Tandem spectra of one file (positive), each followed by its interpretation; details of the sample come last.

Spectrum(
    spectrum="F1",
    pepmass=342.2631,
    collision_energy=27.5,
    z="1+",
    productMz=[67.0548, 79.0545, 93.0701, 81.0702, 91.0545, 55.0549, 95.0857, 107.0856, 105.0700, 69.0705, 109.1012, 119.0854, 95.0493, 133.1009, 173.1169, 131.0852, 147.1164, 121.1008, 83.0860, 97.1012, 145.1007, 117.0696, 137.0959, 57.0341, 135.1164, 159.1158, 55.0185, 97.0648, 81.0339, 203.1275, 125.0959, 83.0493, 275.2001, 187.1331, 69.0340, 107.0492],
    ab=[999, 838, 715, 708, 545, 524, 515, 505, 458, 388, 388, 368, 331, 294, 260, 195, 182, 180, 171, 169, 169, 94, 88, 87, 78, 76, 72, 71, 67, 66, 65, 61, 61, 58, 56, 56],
    assignment=["C5H7+", "C6H7+", "C7H9+", "C6H9+", "C7H7+", "C4H7+", "C7H11+", "C8H11+", "C8H9+", "C5H9+", "C8H13+", "C9H11+", "C6H7O+", "C10H13+", "C9H17O3+ loss of C10H19NO", "C10H11+", "C11H15+ loss of C8H21NO4", "C9H13+", "C6H11+", "C7H13+", "C11H13+ loss of C8H23NO4", "C9H9+", "C9H13O+", "C3H5O+", "C10H15+", "C12H15+ loss of C7H21NO4", "C3H3O+", "C6H9O+", "C5H5O+", "C10H19O4+ loss of C9H17N", "C8H13O+", "C5H7O+", "C18H27O2+ loss of CH9NO2", "C10H19O3+ loss of C9H17NO", "C4H5O+", "C7H7O+"]
)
Ion C19H36NO4+, likely [M+NH4]+ of C19H32O4; structure open.

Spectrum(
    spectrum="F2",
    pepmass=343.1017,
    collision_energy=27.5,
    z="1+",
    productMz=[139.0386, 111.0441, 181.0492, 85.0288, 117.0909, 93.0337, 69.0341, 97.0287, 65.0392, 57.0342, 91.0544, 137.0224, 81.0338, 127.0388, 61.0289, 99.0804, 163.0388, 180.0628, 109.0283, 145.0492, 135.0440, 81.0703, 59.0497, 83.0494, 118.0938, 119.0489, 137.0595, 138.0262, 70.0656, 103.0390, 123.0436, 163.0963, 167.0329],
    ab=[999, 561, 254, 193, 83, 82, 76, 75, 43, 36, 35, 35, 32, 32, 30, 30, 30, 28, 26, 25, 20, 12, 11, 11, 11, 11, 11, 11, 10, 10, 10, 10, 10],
    assignment=["C7H7O3+", "C6H7O2+", "C9H9O4+ loss of C6H10O5", "C4H5O2+", "C6H13O2+", "C6H5O+", "C4H5O+", "C5H5O2+", "C5H5+", "", "", "", "", "", "", "", "", "", "", "", "", "", "", "", "", "", "", "", "", "", "", "", ""]
)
Ion C15H19O9+, likely [M+H]+ of C15H18O9; structure open.

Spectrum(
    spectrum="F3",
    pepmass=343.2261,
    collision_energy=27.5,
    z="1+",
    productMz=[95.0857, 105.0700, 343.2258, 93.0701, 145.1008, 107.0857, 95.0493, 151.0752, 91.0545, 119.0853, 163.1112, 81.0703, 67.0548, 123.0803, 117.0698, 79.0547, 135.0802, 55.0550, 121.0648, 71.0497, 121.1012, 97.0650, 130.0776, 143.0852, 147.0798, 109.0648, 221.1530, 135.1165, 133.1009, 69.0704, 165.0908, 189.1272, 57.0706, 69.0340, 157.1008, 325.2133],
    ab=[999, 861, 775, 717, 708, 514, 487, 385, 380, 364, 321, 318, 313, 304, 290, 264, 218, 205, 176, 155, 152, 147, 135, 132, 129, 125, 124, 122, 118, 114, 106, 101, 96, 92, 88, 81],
    assignment=["C7H11+", "C8H9+", "C22H31O3+ (precursor)", "C7H9+", "C11H13+ loss of C11H18O3", "C8H11+", "C6H7O+", "C9H11O2+ loss of C13H20O", "C7H7+", "C9H11+", "C11H15O+ loss of C11H16O2", "C6H9+", "C5H7+", "C8H11O+", "C9H9+", "C6H7+", "C9H11O+", "C4H7+", "C8H9O+", "C4H7O+", "C9H13+", "C6H9O+", "C10H10+•", "C11H11+", "C10H11O+ loss of C12H20O2", "C7H9O+", "C14H21O2+ loss of C8H10O", "C10H15+", "C10H13+", "C5H9+", "C10H13O2+ loss of C12H18O", "C13H17O+ loss of C9H14O2", "C4H9+", "C4H5O+", "C12H13+ loss of C10H18O3", ""]
)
Ion formula C22H31O3+; adduct and structure open.

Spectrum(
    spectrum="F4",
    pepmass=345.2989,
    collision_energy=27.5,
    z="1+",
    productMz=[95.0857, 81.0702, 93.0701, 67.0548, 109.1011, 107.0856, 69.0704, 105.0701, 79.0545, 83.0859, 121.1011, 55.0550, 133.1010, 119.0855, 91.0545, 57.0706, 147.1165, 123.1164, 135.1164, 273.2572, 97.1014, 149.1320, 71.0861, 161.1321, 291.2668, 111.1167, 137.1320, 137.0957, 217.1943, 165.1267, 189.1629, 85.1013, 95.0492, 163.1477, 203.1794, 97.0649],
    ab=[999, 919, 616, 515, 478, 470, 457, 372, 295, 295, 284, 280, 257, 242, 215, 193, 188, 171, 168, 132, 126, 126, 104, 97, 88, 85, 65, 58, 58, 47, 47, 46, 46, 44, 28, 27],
    assignment=["C7H11+", "C6H9+", "C7H9+", "C5H7+", "C8H13+", "C8H11+", "C5H9+", "C8H9+", "C6H7+", "C6H11+", "C9H13+", "C4H7+", "C10H13+", "C9H11+", "C7H7+", "C4H9+", "C11H15+ loss of C9H26O4", "C9H15+", "C10H15+", "C20H33+ loss of H8O4", "C7H13+", "C11H17+ loss of C9H24O4", "C5H11+", "C12H17+ loss of C8H24O4", "", "C8H15+", "C10H17+", "C9H13O+", "", "C11H17O+ loss of C9H24O3", "C14H21+ loss of C6H20O4", "C6H13+", "C6H7O+", "C12H19+ loss of C8H22O4", "", ""]
)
Ion formula C20H41O4+; adduct and structure open.

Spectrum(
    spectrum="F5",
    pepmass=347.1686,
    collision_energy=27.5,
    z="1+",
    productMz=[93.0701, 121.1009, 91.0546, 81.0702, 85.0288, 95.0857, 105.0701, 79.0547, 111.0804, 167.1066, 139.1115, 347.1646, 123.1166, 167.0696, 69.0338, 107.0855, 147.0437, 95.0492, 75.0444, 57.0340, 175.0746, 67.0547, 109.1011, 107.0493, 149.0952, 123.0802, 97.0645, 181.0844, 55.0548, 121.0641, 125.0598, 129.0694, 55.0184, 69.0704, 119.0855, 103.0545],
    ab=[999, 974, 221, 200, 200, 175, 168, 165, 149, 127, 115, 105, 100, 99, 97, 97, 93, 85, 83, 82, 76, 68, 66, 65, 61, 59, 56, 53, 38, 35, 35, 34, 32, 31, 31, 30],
    assignment=["C7H9+", "C9H13+", "C7H7+", "C6H9+", "C4H5O2+", "C7H11+", "C8H9+", "C6H7+", "C7H11O+", "C10H15O2+ loss of C6H12O6", "C9H15O+", "", "C9H15+", "C9H11O3+ loss of C7H16O5", "C4H5O+", "C8H11+", "C9H7O2+", "C6H7O+", "C3H7O2+", "C3H5O+", "C11H11O2+ loss of C5H16O6", "C5H7+", "C8H13+", "C7H7O+", "C10H13O+ loss of C6H14O7", "C8H11O+", "C6H9O+", "", "", "", "", "", "", "", "", ""]
)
Ion C16H27O8+, likely [M+H]+ of C16H26O8; structure open.

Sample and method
Species named by the depositors: Nerium oleander
MS platform: Q Exactive
Title: Reference metabolome of Nerium oleander, several tissues, redundant spectra removed
